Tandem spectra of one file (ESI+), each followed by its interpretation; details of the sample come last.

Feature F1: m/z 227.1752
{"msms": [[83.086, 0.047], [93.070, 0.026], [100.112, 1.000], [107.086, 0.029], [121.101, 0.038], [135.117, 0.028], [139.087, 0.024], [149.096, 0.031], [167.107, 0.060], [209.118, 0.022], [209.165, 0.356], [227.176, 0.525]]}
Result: Assigned ions: 209.165 C12H21N2O+, 167.107 C10H15O2+, 100.112 C6H14N+. Ion formula C12H23N2O2+; adduct and structure open. tR 0.2 min.

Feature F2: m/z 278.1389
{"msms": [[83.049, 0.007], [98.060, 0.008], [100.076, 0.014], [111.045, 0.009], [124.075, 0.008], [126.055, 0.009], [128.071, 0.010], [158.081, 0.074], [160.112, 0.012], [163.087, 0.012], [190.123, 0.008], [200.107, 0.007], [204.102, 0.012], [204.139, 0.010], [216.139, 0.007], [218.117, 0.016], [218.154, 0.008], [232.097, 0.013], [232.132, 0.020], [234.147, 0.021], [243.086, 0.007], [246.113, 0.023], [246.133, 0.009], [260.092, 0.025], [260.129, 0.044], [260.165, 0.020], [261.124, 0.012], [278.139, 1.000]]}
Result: Peaks explained: 260.129 C15H18NO3+, 246.113 C14H16NO3+, 158.081 C7H12NO3+. Ion formula C15H20NO4+; adduct and structure open. tR 0.7 min.

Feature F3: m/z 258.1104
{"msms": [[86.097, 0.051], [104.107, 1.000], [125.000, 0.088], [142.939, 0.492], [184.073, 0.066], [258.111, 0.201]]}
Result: Peaks explained: 125.000 C2H6O4P+, 104.107 C5H14NO+. Ion formula C8H21NO6P+; adduct and structure open. tR 0.8 min.

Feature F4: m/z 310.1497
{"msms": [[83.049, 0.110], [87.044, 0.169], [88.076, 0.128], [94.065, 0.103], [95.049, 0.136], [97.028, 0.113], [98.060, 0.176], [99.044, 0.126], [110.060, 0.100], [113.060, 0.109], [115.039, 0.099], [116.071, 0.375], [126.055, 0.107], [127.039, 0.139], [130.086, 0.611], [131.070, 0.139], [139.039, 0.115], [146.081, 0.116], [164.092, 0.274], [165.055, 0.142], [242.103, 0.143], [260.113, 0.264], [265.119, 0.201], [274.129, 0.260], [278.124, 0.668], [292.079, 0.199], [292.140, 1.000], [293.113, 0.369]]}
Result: Fragment formulas: 292.140 C12H22NO7+, 278.124 C11H20NO7+, 130.086 C6H12NO2+. Ion formula C12H24NO8+; adduct and structure open. tR 0.8 min.

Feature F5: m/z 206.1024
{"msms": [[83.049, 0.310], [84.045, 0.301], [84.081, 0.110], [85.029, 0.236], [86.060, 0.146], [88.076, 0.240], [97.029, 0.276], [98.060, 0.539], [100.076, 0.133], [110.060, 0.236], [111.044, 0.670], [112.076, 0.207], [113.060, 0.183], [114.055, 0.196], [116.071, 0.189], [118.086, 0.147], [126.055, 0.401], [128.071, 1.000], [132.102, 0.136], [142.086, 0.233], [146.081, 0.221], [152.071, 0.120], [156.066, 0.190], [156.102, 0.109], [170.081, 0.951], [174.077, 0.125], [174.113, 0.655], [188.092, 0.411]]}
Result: Main product ions: 170.081 C8H12NO3+, 128.071 C6H10NO2+, 111.044 C6H7O2+. Ion formula C8H16NO5+; adduct and structure open. tR 0.8 min.

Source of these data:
Source given for the study: Ocean Environmental Samples
Acquired on: Q Exactive
Sample: method: Q Exactive
Data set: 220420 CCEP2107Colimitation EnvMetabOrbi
